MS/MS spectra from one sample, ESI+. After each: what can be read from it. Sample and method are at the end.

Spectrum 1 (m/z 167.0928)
109.0760 4
125.0822 100 C5H9N4+ (C2H2O lost)
150.1026 7
167.0930 12 precursor
Assignment: Ion C7H11N4O+, likely [M+H]+ of C7H10N4O; structure open. It comes off at 12.1 min.
Possible structures for C7H10N4O [M+H]+ (probability): CC(=O)Nc1nc(C)nc(C)n1 (in silico), p=6% | CC(=O)Nc1nnc(C)c(C)n1 (in silico), p=5% | N-[6-(methylamino)pyrimidin-4-yl]acetamide, CNc1cc(NC(C)=O)ncn1, p=4% | something else, p=85%

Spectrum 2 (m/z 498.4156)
81.0701 52 C6H9+
83.0857 28 C6H11+
91.0543 17 C7H7+
93.0700 45 C7H9+
95.0856 36 C7H11+
97.1013 30 C7H13+
98.0714 33
105.0699 20 C8H9+
107.0856 29 C8H11+
109.1013 52 C8H13+
111.1169 14 C8H15+
117.0911 19 C6H13O2+
119.0856 12 C9H11+
121.1012 15 C9H13+
123.1169 38 C9H15+
133.1013 100 C10H13+
147.1168 17 C11H15+
149.1328 12 C11H17+
151.1119 66 C10H15O+
161.1326 15 C12H17+
169.1225 16 C10H17O2+
193.1435 19 C9H21O4+
245.2266 46 C18H29+
263.2372 39 C18H31O+
281.2478 14 C18H33O2+
299.2584 39 C18H35O3+
313.2744 13 C19H37O3+
481.3893 77 C29H53O5+ (NH3 lost)
Assignment: Ion C29H56NO5+, likely [M+NH4]+ of C29H52O5; structure open. It comes off at 12.1 min.

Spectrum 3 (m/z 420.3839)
93.0700 3
95.0856 7 C7H11+
101.0599 4 C5H9O2+
111.0442 10 C6H7O2+
112.0474 4
121.1012 3
129.0547 11
130.0582 5
138.1278 100 C9H16N+
139.1118 25 C9H15O+
147.0652 6
156.1385 55 C9H18NO+
201.1123 12
202.1156 11
203.1174 10
403.2233 9
Assignment: Composition C27H50NO2+; not identified further. It comes off at 12.2 min.

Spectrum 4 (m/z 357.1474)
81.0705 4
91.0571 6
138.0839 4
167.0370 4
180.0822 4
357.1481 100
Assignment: Unknown. It comes off at 12.1 min.

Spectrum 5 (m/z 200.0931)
77.0136 3
81.0450 5 C4H5N2+
105.0448 4 C6H5N2+ (C4H5N3 lost)
109.0397 29
118.0400 58 C6H4N3+ (C4H6N2 lost)
120.0558 5 C6H6N3+ (C4H4N2 lost)
121.0639 3
122.0714 5 C6H8N3+ (C4H2N2 lost)
132.0559 17 C7H6N3+ (C3H4N2 lost)
133.0635 26 C7H7N3+•
136.0507 72
146.0713 3
159.0667 84 C8H7N4+ (C2H3N lost)
160.0745 100 C8H8N4+•
173.0827 13 C9H9N4+ (HCN lost)
177.0771 5
200.0930 81 precursor
Assignment: Composition C10H10N5+; not identified further. It comes off at 12.2 min.

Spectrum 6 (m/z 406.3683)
91.0543 23 C7H7+
93.0700 32 C7H9+
95.0855 3
110.0965 4 C7H12N+
119.0856 81 C9H11+
125.0964 4
136.1122 100 C9H14N+
138.1280 4 C9H16N+
142.1230 3
151.1119 35 C10H15O+
168.1384 46 C10H18NO+
256.2633 9 C16H34NO+
374.3420 6 C25H44NO+ (CH4O lost)
Assignment: Composition C26H48NO2+; not identified further. It comes off at 12.2 min.

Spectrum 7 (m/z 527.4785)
109.1012 5 C8H13+
137.0962 6 C9H13O+
154.1228 40 C9H16NO+
186.1490 100 C10H20NO2+
418.3680 8
450.3945 13 C28H52NO3+ (C3H11NO lost)
Assignment: Ion formula probably C31H63N2O4+. It comes off at 12.1 min.

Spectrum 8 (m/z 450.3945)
109.1013 11 C8H13+
137.0962 4
154.1228 65 C9H16NO+
186.1490 100 C10H20NO2+
Assignment: Composition C28H52NO3+; not identified further. Likely class: Fatty Acyls. It comes off at 12.1 min.

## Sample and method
Source given for the study: environmental samples
Acquired on: Q Exactive
Study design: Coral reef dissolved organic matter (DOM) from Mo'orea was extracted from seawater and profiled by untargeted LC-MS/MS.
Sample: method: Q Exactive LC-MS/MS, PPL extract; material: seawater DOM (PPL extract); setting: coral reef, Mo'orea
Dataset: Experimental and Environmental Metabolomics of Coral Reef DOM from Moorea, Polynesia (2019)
